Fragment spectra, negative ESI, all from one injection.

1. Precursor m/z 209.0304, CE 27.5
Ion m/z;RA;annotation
57.0345;12.60;C3H5O-
59.0138;16.50;C2H3O2- acetate or sugar cross-ring ion
71.0139;31.20;C3H3O2-
72.9931;4.50;C2HO3-
85.0296;100.00;C4H5O2-
89.0245;11.50;C3H5O3-
129.0197;4.70;C5H5O4- loss of CH4O4
133.0144;13.31;C4H5O5- (piece *C(O)C(O)C(O)C(=O)O)
191.0197;12.40;C6H7O7- loss of H2O
209.0304;26.81;C6H9O8- (precursor)
Assignment: Mucic acid, C6H10O8, [M-H]-, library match (level 2). SMILES C(=O)(O)C(O)C(O)C(O)C(O)C(=O)O No standard was run, so an isomer is possible. (Organic oxygen compounds > Organooxygen compounds).

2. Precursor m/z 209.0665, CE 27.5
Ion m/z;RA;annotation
57.0345;18.80;C3H5O-
59.0138;16.80;C2H3O2-
71.0138;27.10;C3H3O2-
72.9931;5.30;C2HO3-
75.0087;4.90;C2H3O3-
84.0217;4.80;
85.0295;100.00;C4H5O2-
87.0088;9.90;C3H3O3-
89.0244;8.80;C3H5O3-
111.0089;6.40;C5H3O3- loss of C2H10O4
129.0194;18.40;C5H5O4- loss of C2H8O3
133.0142;7.60;C4H5O5- loss of C3H8O2
142.9986;12.10;C5H3O5- loss of C2H10O2
191.0197;19.90;
209.0663;21.00;C7H13O7- (precursor)
Assignment: Composition C7H13O7-; not identified further.

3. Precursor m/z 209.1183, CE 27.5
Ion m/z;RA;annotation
59.0138;100.00;C2H3O2- acetate or sugar cross-ring ion
121.0296;10.10;
209.1183;12.00;C12H17O3- (precursor)
Assignment: Neutral formula C12H18O3 ([M-H]-); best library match Jasmonic acid, SMILES CCC=CCC1C(=O)CCC1CC(=O)O. Belongs to Fatty Acyls.

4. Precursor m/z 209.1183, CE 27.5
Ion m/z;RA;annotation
59.0139;4.00;C2H3O2-
61.9883;9.80;
71.0138;9.50;C3H3O2-
121.0296;100.00;C7H5O2- loss of C5H12O
124.0405;7.50;
151.1128;15.70;C10H15O- loss of C2H2O2
163.1128;5.40;C11H15O- loss of CH2O2
165.1284;13.10;C11H17O- loss of CO2
179.1076;4.30;C11H15O2- loss of CH2O
181.1234;18.01;C11H17O2- loss of CO
191.1073;8.30;C12H15O2- loss of H2O
209.1181;49.90;C12H17O3- (precursor)
Assignment: Composition C12H17O3-; not identified further.

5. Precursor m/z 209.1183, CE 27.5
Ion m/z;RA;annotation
61.9883;7.80;
81.0347;5.40;C5H5O-
83.0139;32.30;C4H3O2-
83.0502;4.00;C5H7O-
97.0659;5.50;C6H9O-
121.0296;90.92;C7H5O2- loss of C5H12O
124.0405;6.60;
125.0973;27.10;C8H13O- loss of C4H4O2
163.1129;13.20;C11H15O- loss of CH2O2
165.1287;4.30;C11H17O- loss of CO2
191.1079;10.10;C12H15O2- loss of H2O
209.1182;100.00;C12H17O3- (precursor)
Assignment: Composition C12H17O3-; not identified further.

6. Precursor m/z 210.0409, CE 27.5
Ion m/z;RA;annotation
104.0507;38.11;C7H6N-
120.0455;7.30;C7H6NO- loss of C2H2O4
124.0404;5.30;C6H6NO2- loss of C3H2O3
148.0405;62.11;C8H6NO2- loss of CH2O3
166.0509;100.00;C8H8NO3- loss of CO2
210.0408;11.30;C9H8NO5- (precursor)
Assignment: Ion C9H8NO5-, likely [M-H]- of C9H9NO5; structure open.
Possible structures for C9H9NO5 [M-H]- (probability): Betalamic acid, O=CC=C1C=C(C(=O)O)NC(C(=O)O)C1 0.07; O=C(O)C(=O)C=CC1=CNC(C(=O)O)C1 0.06; O=CC(C(=O)O)=C1C=CNC(C(=O)O)C1 0.05; other 0.82

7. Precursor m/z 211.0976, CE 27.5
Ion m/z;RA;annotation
59.0137;10.10;C2H3O2-
80.0269;4.40;
81.0345;20.20;C5H5O-
107.0141;4.20;
108.0217;74.32;C6H4O2-•
123.0816;50.88;C8H11O- loss of C3H4O3
125.0972;11.50;C8H13O- loss of C3H2O3
136.0529;11.80;C8H8O2-•
149.0973;4.10;C10H13O- loss of CH2O3
150.0323;8.00;
151.0037;14.50;
151.0764;100.00;C9H11O2- loss of C2H4O2
153.0921;12.70;C9H13O2- loss of C2H2O2
165.0920;32.69;C10H13O2- loss of CH2O2
167.0610;20.61;
181.0871;16.10;C10H13O3- loss of CH2O
193.0869;27.59;C11H13O3- loss of H2O
211.0975;28.81;C11H15O4- (precursor)
Assignment: Composition C11H15O4-; not identified further.

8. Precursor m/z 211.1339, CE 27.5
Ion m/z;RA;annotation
59.0137;1.20;C2H3O2-
61.9883;9.00;
69.0347;1.00;C4H5O-
83.0502;1.00;C5H7O-
95.0138;2.00;C5H3O2-
121.0295;1.00;
123.0094;0.80;
123.0452;0.70;C7H7O2- loss of C5H12O
125.0440;1.10;
137.0245;0.70;
139.0031;0.70;
163.0403;0.90;
167.0616;0.80;
167.1076;1.20;C10H15O2- loss of C2H4O
167.1443;2.10;C11H19O- loss of CO2
183.1391;15.60;C11H19O2- loss of CO
193.1234;4.40;C12H17O2- loss of H2O
211.1339;100.00;C12H19O3- (precursor)
Assignment: Composition C12H19O3-; not identified further.

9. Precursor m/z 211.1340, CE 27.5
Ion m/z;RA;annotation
59.0137;1.50;C2H3O2-
61.9883;7.30;
69.0346;1.00;C4H5O-
95.0140;1.90;C5H3O2-
123.0089;0.90;
125.0438;0.70;
167.0612;1.00;
167.1076;1.70;C10H15O2- loss of C2H4O
167.1439;1.80;C11H19O- loss of CO2
183.1391;15.10;C11H19O2- loss of CO
193.1236;4.40;C12H17O2- loss of H2O
211.1339;100.00;C12H19O3- (precursor)
Assignment: Composition C12H19O3-; not identified further. Class: Fatty Acyls.

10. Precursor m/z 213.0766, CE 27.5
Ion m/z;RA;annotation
59.0137;12.70;C2H3O2-
71.0138;95.21;C3H3O2-
72.9932;6.10;C2HO3-
85.0657;7.80;C5H9O-
87.0089;25.10;C3H3O3-
97.0658;10.90;C6H9O-
99.0088;8.10;C4H3O3-
108.0221;6.70;
111.0816;38.99;C7H11O-
113.0608;8.90;C6H9O2-
115.0039;21.30;C4H3O4- loss of C6H10O
121.0657;8.90;C8H9O- loss of C2H4O4
123.0816;8.90;C8H11O- loss of C2H2O4
124.0163;11.10;C6H4O3-•
125.0614;13.10;C7H9O2- loss of C3H4O3
127.0767;6.50;C7H11O2- loss of C3H2O3
139.0765;63.09;C8H11O2- loss of C2H2O3
141.0921;19.10;C8H13O2- loss of C2O3
151.0763;21.80;C9H11O2- loss of CH2O3
152.0116;8.00;
155.0714;58.89;C8H11O3- loss of C2H2O2
167.0713;23.10;C9H11O3- loss of CH2O2
176.9828;8.70;
185.0818;5.20;C9H13O4- loss of CO
194.9929;5.10;
195.0665;7.90;C10H11O4- loss of H2O
195.1023;4.90;
213.0766;100.00;C10H13O5- (precursor)
Assignment: Composition C10H13O5-; not identified further.

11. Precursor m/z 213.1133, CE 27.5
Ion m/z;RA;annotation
55.0187;4.00;C3H3O-
61.9883;13.20;
69.0346;10.10;C4H5O-
70.0717;4.20;
71.0502;100.00;C4H7O-
97.0295;12.81;C5H5O2-
97.0657;10.30;C6H9O-
115.0402;16.00;C5H7O3- loss of C6H10O
115.0766;15.60;C6H11O2- loss of C5H6O2
118.9240;7.60;
125.0970;5.30;C8H13O- loss of C3H4O3
127.1130;61.28;C8H15O- loss of C3H2O3
141.0920;6.20;C8H13O2- loss of C3H4O2
151.1126;9.90;C10H15O- loss of CH2O3
169.1234;87.40;C10H17O2- loss of CO2
169.1587;4.00;
194.9932;4.10;
197.9913;4.80;
213.1136;22.09;C11H17O4- (precursor)
Assignment: Composition C11H17O4-; not identified further.

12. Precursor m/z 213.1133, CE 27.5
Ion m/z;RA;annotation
59.0137;6.50;C2H3O2-
61.9883;10.40;
69.0347;14.40;C4H5O-
71.0139;5.40;C3H3O2-
71.0502;26.20;C4H7O-
97.0659;8.50;C6H9O-
98.0373;29.20;
99.0453;5.20;C5H7O2-
113.0972;25.29;C7H13O-
115.0765;24.00;C6H11O2- loss of C5H6O2
118.9241;6.10;
125.0973;11.90;C8H13O- loss of C3H4O3
127.1129;27.10;C8H15O- loss of C3H2O3
151.1128;100.00;C10H15O- loss of CH2O3
169.1234;26.81;C10H17O2- loss of CO2
194.9930;4.60;
213.1131;59.81;C11H17O4- (precursor)
Assignment: Composition C11H17O4-; not identified further.

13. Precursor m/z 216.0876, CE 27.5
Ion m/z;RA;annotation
58.0298;53.71;C2H4NO-
69.0346;6.00;C4H5O-
73.0295;9.60;C3H5O2-
84.0455;25.20;C4H6NO-
98.0610;3.70;C5H8NO-
112.0769;23.00;C6H10NO-
140.0719;20.90;C7H10NO2- loss of C2H4O3
144.0303;4.00;C5H6NO4- loss of C4H8O
174.0771;7.50;C7H12NO4- loss of C2H2O
184.0614;14.20;C8H10NO4- loss of CH4O
216.0876;100.00;C9H14NO5- (precursor)
Assignment: Ion C9H14NO5-, likely [M-H]- of C9H15NO5; structure open. Class: Carboxylic acids and derivatives.
Possible structures for C9H15NO5 [M-H]- (probability): 2-acetamido-6-methoxy-6-oxohexanoic acid, COC(=O)CCCC(NC(C)=O)C(=O)O (in silico) 0.12; other 0.88

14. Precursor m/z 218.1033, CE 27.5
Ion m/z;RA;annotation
71.0139;12.50;C3H3O2-
71.0502;20.40;C4H7O- (piece *C(C)(C)CO)
88.0404;100.00;C3H6NO2-
99.0451;7.00;C5H7O2-
146.0824;51.42;C6H12NO3- (piece *NC(=O)C(O)C(C)(C)CO)
218.1033;24.50;C9H16NO5- (precursor)
Assignment: Putatively pantothenic acid (C9H17NO5, [M-H]-): CC(C)(CO)C(O)C(=O)NCCC(=O)O Regioisomers cannot be ruled out by MS2. Compound class: Organic oxygen compounds > Organooxygen compounds.

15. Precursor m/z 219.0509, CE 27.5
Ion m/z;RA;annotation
59.0138;37.99;C2H3O2-
87.0088;20.80;C3H3O3-
87.0451;100.00;C4H7O2-
103.0037;18.70;C3H3O4-
112.9881;31.01;C4HO4-
157.0771;36.11;
219.0513;4.30;C8H11O7- (precursor)
Assignment: Ion C8H11O7-, likely [M-H]- of C8H12O7; structure open. Class: Hydroxy acids and derivatives.
Possible structures for C8H12O7 [M-H]- (probability): 4-butanoyloxy-2,3-dihydroxy-4-oxobutanoic acid, CCCC(=O)OC(=O)C(O)C(O)C(=O)O 0.29; 2,3-dihydroxy-4-(2-methylpropanoyloxy)-4-oxobutanoic acid, CC(C)C(=O)OC(=O)C(O)C(O)C(=O)O 0.28; 2-butanoyloxy-3-hydroxybutanedioic acid, CCCC(=O)OC(C(=O)O)C(O)C(=O)O (in silico) 0.05; 2,5,6-trihydroxy-2-propyl-1,3-dioxepane-4,7-dione, CCCC1(O)OC(=O)C(O)C(O)C(=O)O1 0.04; 2-hydroxy-3-(2-methylpropanoyloxy)butanedioic acid, CC(C)C(=O)OC(C(=O)O)C(O)C(=O)O (in silico) 0.03; other 0.31

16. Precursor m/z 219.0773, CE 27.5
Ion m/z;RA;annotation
59.0137;7.20;C2H3O2-
72.0091;7.60;C2H2NO2-
74.0248;22.90;C2H4NO2-
86.0248;40.31;C3H4NO2-
87.0088;23.30;C3H3O3-
87.0452;28.71;C4H7O2-
92.0507;11.20;C6H6N-
130.0664;7.80;C9H8N- loss of C2H3NO3
131.0365;29.10;
132.0456;48.19;C8H6NO- loss of C3H5NO2
139.0403;15.50;C7H7O3- loss of C4H4N2
144.0455;51.32;C9H6NO- loss of C2H5NO2
157.0771;100.00;C10H9N2- loss of CH2O3
158.0611;15.10;C10H8NO- loss of CH3NO2
175.0873;4.00;C10H11N2O- loss of CO2
201.0406;9.00;
201.0665;5.90;C11H9N2O2- loss of H2O
219.0771;48.71;C11H11N2O3- (precursor)
Assignment: Ion C11H11N2O3-, likely [M-H]- of C11H12N2O3; structure open.
Possible structures for C11H12N2O3 [M-H]- (probability): Oxindolylalanine, NC(CC1C(=O)Nc2ccccc21)C(=O)O 0.19; O=C(O)C1CC2(O)c3ccccc3NC2N1 0.12; O=C(O)C1CNC2Nc3ccccc3C21O 0.04; 2-amino-3-(3-hydroxyindol-3-yl)propanoic acid, NC(CC1(O)C=Nc2ccccc21)C(=O)O 0.04; other 0.61

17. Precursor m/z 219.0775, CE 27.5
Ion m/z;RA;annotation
59.0138;26.61;C2H3O2-
72.0090;6.40;C2H2NO2-
74.0247;20.40;C2H4NO2-
85.0294;4.00;C4H5O2-
86.0248;35.60;C3H4NO2-
87.0089;23.90;C3H3O3-
87.0452;76.12;C4H7O2-
92.0505;8.30;C6H6N-
101.0242;9.30;C4H5O3-
103.0039;11.70;
112.9882;17.30;
113.0612;7.50;
129.0561;8.80;
130.0666;8.10;C9H8N- loss of C2H3NO3
131.0378;17.70;C8H5NO-•
132.0457;44.80;C8H6NO- loss of C3H5NO2
139.0403;22.20;C7H7O3- loss of C4H4N2
144.0457;41.89;C9H6NO- loss of C2H5NO2
145.0146;8.80;
147.0450;4.20;C9H7O2- loss of C2H4N2O
157.0505;5.60;
157.0772;100.00;C10H9N2- loss of CH2O3
158.0610;14.79;C10H8NO- loss of CH3NO2
201.0400;8.00;
201.0667;5.40;C11H9N2O2- loss of H2O
219.0772;38.40;C11H11N2O3- (precursor)
Assignment: Ion C11H11N2O3-, likely [M-H]- of C11H12N2O3; structure open.
Possible structures for C11H12N2O3 [M-H]- (probability): 2-amino-3-(3-hydroxyindol-3-yl)propanoic acid, NC(CC1(O)C=Nc2ccccc21)C(=O)O 0.12; 2-amino-3-(2-hydroxy-2H-indol-3-yl)propanoic acid, NC(CC1=c2ccccc2=NC1O)C(=O)O 0.11; O=C(O)C1CC2(O)c3ccccc3NC2N1 0.08; O=C(O)C1CNC2Nc3ccccc3C21O 0.06; NC(CC12OC1Nc1ccccc12)C(=O)O (in silico) 0.04; other 0.59

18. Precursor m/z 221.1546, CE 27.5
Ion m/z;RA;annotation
127.0764;0.60;C7H11O2- loss of C7H10
149.0603;0.50;C9H9O2- loss of C5H12
164.0844;1.90;C10H12O2-•
205.1235;1.80;C13H17O2- loss of CH4
206.1263;0.90;
207.1383;1.20;
221.1544;100.00;C14H21O2- (precursor)
Assignment: Composition C14H21O2-; not identified further. Class: Benzene and substituted derivatives.

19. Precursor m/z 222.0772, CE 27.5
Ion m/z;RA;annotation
74.0248;100.00;C2H4NO2-
86.0248;28.39;C3H4NO2-
91.0553;4.20;C7H7-
132.0818;12.00;C9H10N- loss of C2H2O4
147.0453;61.38;C9H7O2- loss of C2H5NO2
149.0611;7.40;C9H9O2- loss of C2H3NO2
164.0716;5.00;C9H10NO2- loss of C2H2O2
178.0872;26.20;C10H12NO2- loss of CO2
222.0771;68.70;C11H12NO4- (precursor)
Assignment: Composition C11H12NO4-; not identified further. Class: Carboxylic acids and derivatives.

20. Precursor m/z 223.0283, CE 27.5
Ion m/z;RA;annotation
59.9672;0.80;
61.9882;0.90;
74.9907;19.90;C2H3OS-
75.9623;0.80;
93.0014;3.50;C2H5O2S-
149.0095;12.40;C4H5O6- loss of C3H6S
206.9969;5.80;C6H7O6S- loss of CH4
223.0282;100.00;C7H11O6S- (precursor)
Assignment: Best formula C7H12O6S as [M-H]-; not identified further.

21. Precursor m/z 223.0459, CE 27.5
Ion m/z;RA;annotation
57.0346;5.90;C3H5O-
71.0138;5.10;C3H3O2-
72.9931;42.21;C2HO3-
75.0088;7.50;C2H3O3-
81.0346;22.00;C5H5O-
85.0295;38.60;C4H5O2-
87.0087;6.10;C3H3O3-
99.0088;25.00;C4H3O3-
113.0244;7.90;C5H5O3-
117.0194;5.30;C4H5O4-
125.0244;73.19;C6H5O3- loss of CH6O5
129.0194;88.28;C5H5O4- loss of C2H6O4
143.0351;10.90;C6H7O4- loss of CH4O4
147.0299;33.91;C5H7O5- loss of C2H4O3
161.0454;4.30;C6H9O5- loss of CH2O3
205.0352;45.80;C7H9O7- loss of H2O
223.0457;100.00;C7H11O8- (precursor)
Assignment: Ion C7H11O8-, likely [M-H]- of C7H12O8; structure open.
Possible structures for C7H12O8 [M-H]- (probability): 2,3,5-trihydroxy-4-methoxyhexanedioic acid, COC(C(O)C(=O)O)C(O)C(O)C(=O)O 0.40; 2,3,5,6-tetrahydroxyheptanedioic acid, O=C(O)C(O)C(O)CC(O)C(O)C(=O)O 0.05; 2,3,4,5-tetrahydroxy-3-methylhexanedioic acid, CC(O)(C(O)C(=O)O)C(O)C(O)C(=O)O 0.04; 2,3,4,5-tetrahydroxy-2-methylhexanedioic acid, CC(O)(C(=O)O)C(O)C(O)C(O)C(=O)O 0.03; other 0.48

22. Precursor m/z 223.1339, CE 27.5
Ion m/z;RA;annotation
57.0345;1.50;C3H5O-
59.0138;4.80;C2H3O2-
61.9883;2.40;
69.0346;6.60;C4H5O-
71.0501;2.40;C4H7O-
74.9905;1.40;
109.0654;2.30;C7H9O-
161.1340;1.80;C12H17- loss of CH2O3
167.1079;9.30;C10H15O2- loss of C3H4O
176.8380;1.40;
177.1279;2.20;C12H17O- loss of CH2O2
179.1080;4.70;C11H15O2- loss of C2H4O
179.1441;12.90;C12H19O- loss of CO2
195.1389;32.69;C12H19O2- loss of CO
205.1234;25.61;C13H17O2- loss of H2O
223.1339;100.00;C13H19O3- (precursor)
Assignment: Composition C13H19O3-; not identified further. Class: Fatty Acyls.

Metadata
Species named by the depositors: Tamarindus indica
Instrument: Q Exactive
Data set: Reference metabolome of Tamarindus indica, several tissues, redundant spectra removed
